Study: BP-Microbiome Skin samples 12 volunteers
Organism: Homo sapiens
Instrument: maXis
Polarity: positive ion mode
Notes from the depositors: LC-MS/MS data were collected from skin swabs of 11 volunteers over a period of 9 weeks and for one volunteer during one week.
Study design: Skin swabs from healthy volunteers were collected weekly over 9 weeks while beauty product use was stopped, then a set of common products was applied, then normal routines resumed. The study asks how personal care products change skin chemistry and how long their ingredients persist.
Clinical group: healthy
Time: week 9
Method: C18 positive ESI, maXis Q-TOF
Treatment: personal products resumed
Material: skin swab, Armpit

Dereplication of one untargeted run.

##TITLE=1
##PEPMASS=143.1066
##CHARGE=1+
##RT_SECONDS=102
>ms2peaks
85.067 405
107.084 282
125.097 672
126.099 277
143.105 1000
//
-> C8H15O2+; most likely C8H14O2 as [M+H]+. No structure assigned.
Annotated peaks: 107.084: C8H11+ loss of 2 H2O | 125.097: C8H13O+ loss of H2O | 143.105: precursor
Possible structures for C8H14O2 [M+H]+ (probability): 6-ethyl-3-methyl-3,4-dihydro-2H-pyran-2-ol, CCC1=CCC(C)C(O)O1, p=10% | 1-(5-methyloxolan-2-yl)propan-2-one, CC(=O)CC1CCC(C)O1, p=5% | 3-ethyl-6-methyl-2,5-dioxabicyclo[2.2.1]heptane, CCC1OC2CC1OC2C, p=5% | not listed, p=80%

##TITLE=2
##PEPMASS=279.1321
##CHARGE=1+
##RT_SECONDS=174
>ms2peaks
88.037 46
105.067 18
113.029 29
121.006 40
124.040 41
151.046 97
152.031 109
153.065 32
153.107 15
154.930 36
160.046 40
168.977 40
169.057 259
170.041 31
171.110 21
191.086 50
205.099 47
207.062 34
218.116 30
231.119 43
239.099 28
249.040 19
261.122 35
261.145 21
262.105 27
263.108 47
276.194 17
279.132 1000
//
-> C12H20N2NaO4+; most likely C12H20N2O4 as [M+Na]+. No structure assigned. Likely class: Carboxylic acids and derivatives. This ion alone may not settle the call.
Annotated peaks: 124.040: C6H6NO2+ loss of C6H14NNaO2 | 151.046: C5H8N2NaO2+ loss of C7H12O2 | 152.031: C5H7NNaO3+ loss of C7H13NO | 169.057: C5H10N2NaO3+ loss of C7H10O | 170.041: C5H9NNaO4+ loss of C7H11N | 171.110: C6H16N2NaO2+ loss of C6H4O2 | 205.099: C11H13N2O2+ loss of CH7NaO2 | 207.062: C9H12NaO4+ loss of C3H8N2 | 218.116: C11H17NNaO2+ loss of CH3NO2 | 239.099: C9H16N2NaO4+ loss of C3H4 | 261.122: C12H18N2NaO3+ loss of H2O | 262.105: C12H17NNaO4+ loss of NH3 | 279.132: precursor

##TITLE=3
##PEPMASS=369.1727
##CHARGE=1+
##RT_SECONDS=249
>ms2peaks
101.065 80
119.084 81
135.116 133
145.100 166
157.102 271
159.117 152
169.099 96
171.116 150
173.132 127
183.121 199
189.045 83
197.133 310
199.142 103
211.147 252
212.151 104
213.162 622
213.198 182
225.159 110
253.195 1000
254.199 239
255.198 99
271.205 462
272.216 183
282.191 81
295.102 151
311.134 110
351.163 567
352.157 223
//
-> [M+H]+ of C19H28O5S. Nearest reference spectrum dehydroepiandrosterone sulfate, CC12CCC3C(CC=C4CC(OS(=O)(=O)O)CCC43C)C1CCC2=O; the fit is partial, so an isomer is as likely.
Annotated peaks: 119.084: C9H11+ | 145.100: C11H13+ | 157.102: C12H13+ | 159.117: C12H15+ | 171.116: C13H15+ loss of C6H14O5S | 173.132: C13H17+ loss of C6H12O5S | 183.121: C11H19S+ loss of C8H10O5 | 197.133: C15H17+ loss of C4H12O5S | 211.147: C16H19+ loss of C3H10O5S | 213.162: C16H21+ loss of C3H8O5S | 271.205: C19H27O+ loss of H2O4S | 351.163: C19H27O4S+ loss of H2O

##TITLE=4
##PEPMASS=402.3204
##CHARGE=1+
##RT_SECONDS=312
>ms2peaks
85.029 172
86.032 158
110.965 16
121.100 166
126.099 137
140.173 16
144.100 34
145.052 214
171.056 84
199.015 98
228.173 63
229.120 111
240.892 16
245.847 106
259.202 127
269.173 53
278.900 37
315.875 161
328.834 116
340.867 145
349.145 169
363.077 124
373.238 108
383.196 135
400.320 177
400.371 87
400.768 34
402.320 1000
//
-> CAR 15:0;O, C22H43NO5, [M+H]+; acylcarnitine by its class-specific fragments.
Annotated peaks: 85.029: C4H5O2+ | 121.100: C9H13+ | 402.320: precursor
